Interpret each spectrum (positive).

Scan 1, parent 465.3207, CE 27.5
(109.101, 100) = C8H13+
(429.299, 65) = C27H41O4+ loss of 2 H2O
(95.086, 45) = C7H11+
(81.070, 45) = C6H9+
(411.289, 43) = C27H39O3+ loss of 3 H2O
(93.070, 39) = C7H9+
(107.086, 38) = C8H11+
(67.055, 36) = C5H7+
(233.153, 30) = C15H21O2+
(69.071, 29) = C5H9+
(105.070, 28) = C8H9+
(121.101, 26) = C9H13+
(173.096, 24) = C12H13O+
(447.311, 24) = C27H43O5+ loss of H2O
(119.086, 22) = C9H11+
(161.132, 22) = C12H17+
(215.142, 20) = C15H19O+
(145.101, 20) = C11H13+
(131.086, 20) = C10H11+
(179.143, 19) = C12H19O+
(373.238, 17)
(393.280, 16) = C27H37O2+ loss of H8O4
(79.055, 15) = C6H7+
(159.117, 14) = C12H15+
(143.085, 14) = C11H11+
(55.055, 13) = C4H7+
(191.107, 13) = C12H15O2+
(231.139, 12) = C15H19O2+
Interpretation: The ion is C27H45O6+.

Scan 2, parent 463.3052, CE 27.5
(301.180, 100) = C19H25O3+
(81.071, 71) = C6H9+
(99.081, 36) = C6H11O+
(153.018, 26)
(409.274, 24) = C27H37O3+ loss of 3 H2O
(427.284, 22) = C27H39O4+ loss of 2 H2O
(283.169, 18)
(125.096, 14) = C8H13O+
(79.055, 11) = C6H7+
(69.071, 11) = C5H9+
(303.195, 10) = C19H27O3+
(329.211, 9) = C21H29O3+
(109.101, 8) = C8H13+
(107.086, 8) = C8H11+
(93.070, 7) = C7H9+
(302.184, 7)
(105.070, 7)
(143.106, 7) = C8H15O2+
(145.101, 7) = C11H13+
(463.304, 6) = precursor
(353.211, 6)
(67.055, 6) = C5H7+
(143.086, 6) = C11H11+
(197.132, 6) = C15H17+
(445.293, 5)
(265.159, 5)
(299.163, 5)
(127.112, 5) = C8H15O+
Interpretation: Putatively Ecdysterone (C27H44O7, [M+H-H2O]+): CC(C)(O)CCC(O)C(C)(O)C1CCC2(O)C3=CC(=O)C4CC(O)C(O)CC4(C)C3CCC12C.

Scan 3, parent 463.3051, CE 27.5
(445.294, 100) = C27H41O5+ loss of H2O
(69.071, 67) = C5H9+
(165.128, 61) = C11H17O+
(81.071, 60) = C6H9+
(107.086, 48) = C8H11+
(371.222, 45)
(427.284, 43) = C27H39O4+ loss of 2 H2O
(125.096, 33) = C8H13O+
(173.096, 29) = C12H13O+
(463.305, 28) = precursor
(123.081, 28) = C8H11O+
(93.070, 27) = C7H9+
(301.180, 25) = C19H25O3+
(105.070, 24) = C8H9+
(409.273, 24)
(109.101, 23) = C8H13+
(303.195, 23) = C19H27O3+
(119.086, 22) = C9H11+
(145.101, 19) = C11H13+
(91.055, 18) = C7H7+
(95.086, 17) = C7H11+
(79.055, 17) = C6H7+
(97.065, 17) = C6H9O+
(67.055, 17) = C5H7+
(283.170, 17)
(131.086, 16) = C10H11+
(99.081, 16) = C6H11O+
(121.101, 16) = C9H13+
Interpretation: The ion is C27H43O6+. Class: Steroids and steroid derivatives.

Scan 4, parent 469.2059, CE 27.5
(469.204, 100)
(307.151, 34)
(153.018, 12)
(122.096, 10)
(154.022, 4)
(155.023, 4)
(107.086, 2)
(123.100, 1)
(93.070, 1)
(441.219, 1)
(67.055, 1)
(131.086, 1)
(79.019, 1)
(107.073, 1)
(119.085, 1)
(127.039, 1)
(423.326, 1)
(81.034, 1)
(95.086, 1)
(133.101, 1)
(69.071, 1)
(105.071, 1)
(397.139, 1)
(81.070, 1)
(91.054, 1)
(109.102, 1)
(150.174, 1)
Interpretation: Unassigned.

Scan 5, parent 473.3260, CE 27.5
(109.101, 100) = C8H13+
(70.041, 67)
(455.316, 58) = C29H43O4+ loss of H2O
(95.086, 57) = C7H11+
(473.324, 43) = precursor
(67.055, 39) = C5H7+
(411.289, 37) = C27H39O3+ loss of C2H6O2
(93.070, 36) = C7H9+
(285.185, 36) = C19H25O2+
(81.070, 33) = C6H9+
(301.216, 32) = C20H29O2+
(107.086, 31) = C8H11+
(429.299, 30) = C27H41O4+ loss of C2H4O
(69.071, 29) = C5H9+
(83.086, 28) = C6H11+
(437.305, 24) = C29H41O3+ loss of 2 H2O
(55.055, 24) = C4H7+
(105.070, 23) = C8H9+
(135.117, 23) = C10H15+
(153.127, 22) = C10H17O+
(119.086, 21) = C9H11+
(127.112, 20) = C8H15O+
(111.081, 19) = C7H11O+
(175.112, 18) = C12H15O+
(171.138, 17) = C10H19O2+
(79.055, 16) = C6H7+
(121.101, 16) = C9H13+
(91.055, 16) = C7H7+
Interpretation: The ion is C29H45O5+.

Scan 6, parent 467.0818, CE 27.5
(153.018, 100) = C7H5O4+
(143.034, 8) = C6H7O4+
(79.018, 7) = C5H3O+
(81.034, 4)
(125.023, 4)
(97.065, 2)
(107.013, 2)
Interpretation: The ion is C20H19O13+. Class: Benzene and substituted derivatives.

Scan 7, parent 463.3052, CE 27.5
(81.070, 100) = C6H9+
(67.055, 84) = C5H7+
(93.070, 74) = C7H9+
(463.306, 65) = precursor
(79.055, 54) = C6H7+
(91.055, 45) = C7H7+
(107.086, 40) = C8H11+
(149.132, 39) = C11H17+
(95.086, 32) = C7H11+
(69.071, 28) = C5H9+
(55.055, 22) = C4H7+
(105.070, 22) = C8H9+
(83.086, 21) = C6H11+
(121.101, 20) = C9H13+
(195.138, 20) = C12H19O2+
(131.085, 19) = C10H11+
(159.117, 18) = C12H15+
(117.070, 18) = C9H9+
(133.101, 16) = C10H13+
(119.086, 16) = C9H11+
(97.065, 14) = C6H9O+
(95.050, 12) = C6H7O+
(135.117, 11) = C10H15+
(445.295, 11) = C27H41O5+ loss of H2O
(83.050, 10) = C5H7O+
(57.034, 10) = C3H5O+
(111.081, 9) = C7H11O+
(85.065, 8) = C5H9O+
Interpretation: The ion is C27H43O6+.

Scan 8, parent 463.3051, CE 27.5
(81.070, 100) = C6H9+
(67.055, 74) = C5H7+
(93.070, 69) = C7H9+
(463.306, 51) = precursor
(149.132, 51) = C11H17+
(79.055, 47) = C6H7+
(107.086, 29) = C8H11+
(69.071, 25) = C5H9+
(91.055, 23) = C7H7+
(121.101, 21) = C9H13+
(83.086, 20) = C6H11+
(95.086, 20) = C7H11+
(55.055, 19) = C4H7+
(159.117, 18) = C12H15+
(97.065, 17) = C6H9O+
(195.138, 13) = C12H19O2+
(133.101, 11) = C10H13+
(135.117, 10) = C10H15+
(111.081, 10) = C7H11O+
(105.070, 10) = C8H9+
(83.050, 10) = C5H7O+
(177.127, 10) = C12H17O+
(117.070, 9) = C9H9+
(131.086, 9) = C10H11+
(95.050, 8) = C6H7O+
(71.050, 8) = C4H7O+
(57.034, 6) = C3H5O+
(291.087, 5)
Interpretation: The ion is C27H43O6+.

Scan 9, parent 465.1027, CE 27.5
(303.049, 100) = C15H11O7+
(85.029, 10) = C4H5O2+
(153.018, 6) = C7H5O4+
(229.050, 5) = C13H9O4+
(137.023, 4) = C7H5O3+
(304.053, 4)
(69.034, 4)
(97.029, 3) = C5H5O2+
(257.044, 3) = C14H9O5+
(165.018, 2) = C8H5O4+
(61.029, 2)
(201.055, 2) = C12H9O3+
Interpretation: [M+H]+, C21H20O12, O=c1c(OC2OC(CO)C(O)C(O)C2O)c(-c2ccc(O)c(O)c2)oc2cc(O)cc(O)c12, Hyperoside [level 2] Could also be Isoquercitroside (O=c1c(OC2OC(C(O)CO)C(O)C2O)c(-c2ccc(O)c(O)c2)oc2cc(O)cc(O)c12). Class: Phenylpropanoids and polyketides > Flavonoids.

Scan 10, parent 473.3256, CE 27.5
(455.315, 100) = C29H43O4+ loss of H2O
(301.179, 91) = C19H25O3+
(411.288, 85) = C27H39O3+ loss of C2H6O2
(191.106, 79) = C12H15O2+
(395.294, 76) = C27H39O2+ loss of C2H6O3
(413.304, 57) = C27H41O3+ loss of C2H4O2
(173.096, 55) = C12H13O+
(437.304, 52)
(109.101, 51) = C8H13+
(145.101, 34) = C11H13+
(95.086, 33) = C7H11+
(473.327, 31) = precursor
(93.070, 30) = C7H9+
(107.086, 30) = C8H11+
(105.070, 27) = C8H9+
(283.168, 25)
(131.085, 23) = C10H11+
(81.071, 21) = C6H9+
(415.283, 20)
(119.085, 20) = C9H11+
(355.227, 20) = C23H31O3+
(419.294, 19) = C29H39O2+ loss of 3 H2O
(135.117, 18) = C10H15+
(67.055, 18) = C5H7+
(209.116, 18)
(153.128, 17) = C10H17O+
(147.080, 17) = C10H11O+
(377.283, 17) = C27H37O+ loss of C2H8O4
Interpretation: Best ion formula, uncertain: C29H45O5+.

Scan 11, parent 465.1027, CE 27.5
(303.049, 100) = C15H11O7+
(85.029, 10) = C4H5O2+
(153.018, 6) = C7H5O4+
(229.049, 5) = C13H9O4+
(137.023, 4) = C7H5O3+
(69.034, 4) = C4H5O+
(97.029, 3) = C5H5O2+
(304.053, 3)
(257.044, 3) = C14H9O5+
(81.034, 3) = C5H5O+
(61.029, 2) = C2H5O2+
(201.054, 2) = C12H9O3+
(165.018, 2) = C8H5O4+
(127.039, 2) = C6H7O3+
(145.050, 2) = C6H9O4+
Interpretation: [M+H]+ of Hyperoside (C21H20O12); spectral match. O=c1c(OC2OC(CO)C(O)C(O)C2O)c(-c2ccc(O)c(O)c2)oc2cc(O)cc(O)c12 Ambiguous: Isoquercitroside (O=c1c(OC2OC(C(O)CO)C(O)C2O)c(-c2ccc(O)c(O)c2)oc2cc(O)cc(O)c12) fits too. Compound class: Flavonoids.

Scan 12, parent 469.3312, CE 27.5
(119.086, 100) = C9H11+
(105.070, 77) = C8H9+
(95.086, 76) = C7H11+
(469.332, 68) = precursor
(189.164, 67) = C14H21+
(133.101, 63) = C10H13+
(107.086, 62) = C8H11+
(145.101, 60) = C11H13+
(81.070, 59) = C6H9+
(93.070, 52) = C7H9+
(187.148, 49) = C14H19+
(203.179, 48) = C15H23+
(121.102, 46) = C9H13+
(131.086, 43) = C10H11+
(109.102, 42) = C8H13+
(159.117, 42) = C12H15+
(201.164, 41) = C15H21+
(147.117, 40) = C11H15+
(161.132, 37) = C12H17+
(175.148, 35) = C13H19+
(91.055, 33) = C7H7+
(173.132, 33) = C13H17+
(153.018, 31) = C7H5O4+
(423.327, 30) = C29H43O2+ loss of CH2O2
(217.159, 30) = C15H21O+
(143.086, 29) = C11H11+
(157.101, 27) = C12H13+
(69.034, 27) = C4H5O+
Interpretation: C30H45O4+; most likely C30H44O4 as [M+H]+. No structure assigned. Class: Prenol lipids.
Ranked candidates for C30H44O4 [M+H]+: CC1(C(=O)O)CCC2(C)CCC3(C)C(=C2C1)CC(=O)C1C2(C)CCC(=O)C(C)(C)C2CCC13C, p=8%; CC1(C)CCC23CCC4(C)C(CCC5C6(C)CC(=O)C(=O)C(C)(C)C6CCC54C)C2C1OC3=O, p=3%; not listed, p=89%

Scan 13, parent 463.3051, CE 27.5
(81.070, 100) = C6H9+
(67.055, 74) = C5H7+
(93.070, 69) = C7H9+
(463.306, 51) = precursor
(149.132, 51) = C11H17+
(79.055, 47) = C6H7+
(107.086, 29) = C8H11+
(69.071, 25) = C5H9+
(91.055, 23) = C7H7+
(121.101, 21) = C9H13+
(83.086, 20) = C6H11+
(95.086, 20) = C7H11+
(55.055, 19) = C4H7+
(159.117, 18) = C12H15+
(97.065, 17) = C6H9O+
(195.138, 13) = C12H19O2+
(133.101, 11) = C10H13+
(135.117, 10) = C10H15+
(111.081, 10) = C7H11O+
(105.070, 10) = C8H9+
(83.050, 10) = C5H7O+
(177.127, 10) = C12H17O+
(117.070, 9) = C9H9+
(131.086, 9) = C10H11+
(95.050, 8) = C6H7O+
(71.050, 8) = C4H7O+
(57.034, 6) = C3H5O+
(291.087, 5)
Interpretation: The ion is C27H43O6+.

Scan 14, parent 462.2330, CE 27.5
(121.101, 100) = C9H13+
(93.070, 81) = C7H9+
(149.096, 54) = C10H13O+
(167.107, 27) = C10H15O2+
(311.149, 23) = C16H23O6+
(79.055, 17) = C6H7+
(119.086, 16) = C9H11+
(91.055, 13) = C7H7+
(69.034, 13) = C4H5O+
(107.086, 12) = C8H11+
(81.034, 11) = C5H5O+
(293.138, 11)
(105.070, 11) = C8H9+
(131.085, 9) = C10H11+
(97.029, 8) = C5H5O2+
(75.045, 7) = C3H7O2+
(85.029, 7) = C4H5O2+
(81.070, 6) = C6H9+
(127.039, 5) = C6H7O3+
(111.081, 5) = C7H11O+
(95.050, 5) = C6H7O+
(109.029, 4) = C6H5O2+
(55.055, 4)
(57.034, 4)
(117.055, 4)
(95.086, 3)
(123.081, 3)
(122.105, 3)
Interpretation: C21H36NO10+; most likely C21H32O10 as [M+NH4]+. No structure assigned.

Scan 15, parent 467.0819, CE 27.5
(153.018, 100) = C7H5O4+
(143.034, 8) = C6H7O4+
(79.018, 7) = C5H3O+
(125.023, 3)
(81.034, 3)
Interpretation: The ion is C20H19O13+.

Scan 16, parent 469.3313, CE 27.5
(119.086, 100) = C9H11+
(469.332, 88) = precursor
(105.070, 81) = C8H9+
(107.086, 61) = C8H11+
(93.070, 60) = C7H9+
(95.086, 60) = C7H11+
(189.164, 59) = C14H21+
(133.101, 56) = C10H13+
(145.101, 56) = C11H13+
(81.071, 53) = C6H9+
(201.164, 51) = C15H21+
(121.101, 47) = C9H13+
(161.132, 41) = C12H17+
(159.117, 40) = C12H15+
(131.086, 40) = C10H11+
(217.159, 40) = C15H21O+
(187.148, 39) = C14H19+
(91.055, 36) = C7H7+
(109.101, 35) = C8H13+
(69.034, 34) = C4H5O+
(143.086, 32) = C11H11+
(147.117, 32) = C11H15+
(199.148, 31) = C15H19+
(157.101, 30) = C12H13+
(215.179, 30) = C16H23+
(173.132, 29) = C13H17+
(95.050, 29) = C6H7O+
(79.055, 28) = C6H7+
Interpretation: The ion is C30H45O4+. Class: Prenol lipids.

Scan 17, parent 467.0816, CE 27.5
(153.018, 100) = C7H5O4+
(143.034, 8) = C6H7O4+
(79.018, 7) = C5H3O+
(125.023, 4)
(81.034, 3)
(154.021, 2)
Interpretation: The ion is C20H19O13+. Class: Benzene and substituted derivatives.

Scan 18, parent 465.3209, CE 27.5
(465.321, 100) = precursor
(81.070, 66) = C6H9+
(107.086, 26) = C8H11+
(303.195, 25) = C19H27O3+
(125.096, 20) = C8H13O+
(285.185, 18)
(95.086, 16) = C7H11+
(93.070, 14) = C7H9+
(99.081, 14) = C6H11O+
(79.055, 14) = C6H7+
(173.096, 14) = C12H13O+
(105.070, 14) = C8H9+
(191.106, 12) = C12H15O2+
(121.065, 12) = C8H9O+
(145.101, 11) = C11H13+
(411.289, 10) = C27H39O3+ loss of 3 H2O
(91.055, 9) = C7H7+
(429.299, 9) = C27H41O4+ loss of 2 H2O
(131.086, 9) = C10H11+
(69.071, 8) = C5H9+
(67.055, 8) = C5H7+
(119.086, 8) = C9H11+
(151.039, 8) = C8H7O3+
(267.174, 7)
(133.101, 7) = C10H13+
(109.101, 7) = C8H13+
(147.080, 7) = C10H11O+
(143.086, 7) = C11H11+
Interpretation: The ion is C27H45O6+.

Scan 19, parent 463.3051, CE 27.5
(301.179, 100) = C19H25O3+
(81.070, 74) = C6H9+
(99.081, 29) = C6H11O+
(409.274, 23) = C27H37O3+ loss of 3 H2O
(427.284, 23) = C27H39O4+ loss of 2 H2O
(153.018, 19)
(283.169, 19)
(79.055, 13) = C6H7+
(329.211, 11) = C21H29O3+
(69.071, 10) = C5H9+
(125.096, 10) = C8H13O+
(109.101, 10) = C8H13+
(303.195, 9) = C19H27O3+
(143.106, 9) = C8H15O2+
(107.086, 8) = C8H11+
(265.158, 7)
(93.071, 7) = C7H9+
(197.133, 7) = C15H17+
(127.112, 6) = C8H15O+
(105.070, 6)
(445.293, 6)
(299.163, 6)
(143.086, 6) = C11H11+
(302.184, 5)
(353.210, 5)
(145.101, 5) = C11H13+
(189.091, 5)
(237.164, 5) = C18H21+
Interpretation: Ecdysterone, C27H44O7, [M+H-H2O]+, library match (level 2). SMILES C1(O)CC2C(=O)C=C3C(CCC4(C)C(C(C)(O)C(O)CCC(C)(C)O)CCC34O)C2(C)CC1O. (Steroids and steroid derivatives).

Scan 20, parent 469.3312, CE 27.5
(119.086, 100) = C9H11+
(133.101, 73) = C10H13+
(105.070, 71) = C8H9+
(145.101, 71) = C11H13+
(107.086, 67) = C8H11+
(187.148, 61) = C14H19+
(131.086, 56) = C10H11+
(95.086, 52) = C7H11+
(205.159, 51) = C14H21O+
(81.070, 47) = C6H9+
(93.070, 45) = C7H9+
(121.101, 44) = C9H13+
(173.132, 42) = C13H17+
(159.117, 42) = C12H15+
(147.117, 41) = C11H15+
(109.101, 35) = C8H13+
(91.055, 32) = C7H7+
(201.164, 32) = C15H21+
(122.097, 31)
(199.148, 30) = C15H19+
(423.326, 27) = C29H43O2+ loss of CH2O2
(157.101, 26) = C12H13+
(405.315, 26) = C29H41O+ loss of CH2O2 + H2O
(175.148, 25) = C13H19+
(185.132, 25) = C14H17+
(189.164, 24) = C14H21+
(79.055, 24) = C6H7+
(135.117, 23) = C10H15+
Interpretation: C30H45O4+; most likely C30H44O4 as [M+H]+. No structure assigned. Class: Prenol lipids.
Ranked candidates for C30H44O4 [M+H]+: CC1(C(=O)O)CCC2(C)CCC3(C)C(=C2C1)CC(=O)C1C2(C)CCC(=O)C(C)(C)C2CCC13C, p=8%; CC1(C)CCC23CCC4(C)C(CCC5C6(C)CC(=O)C(=O)C(C)(C)C6CCC54C)C2C1OC3=O, p=3%; not listed, p=89%

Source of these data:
Source given for the study: Stachyurus yunnanensis
MS platform: Q Exactive
Study: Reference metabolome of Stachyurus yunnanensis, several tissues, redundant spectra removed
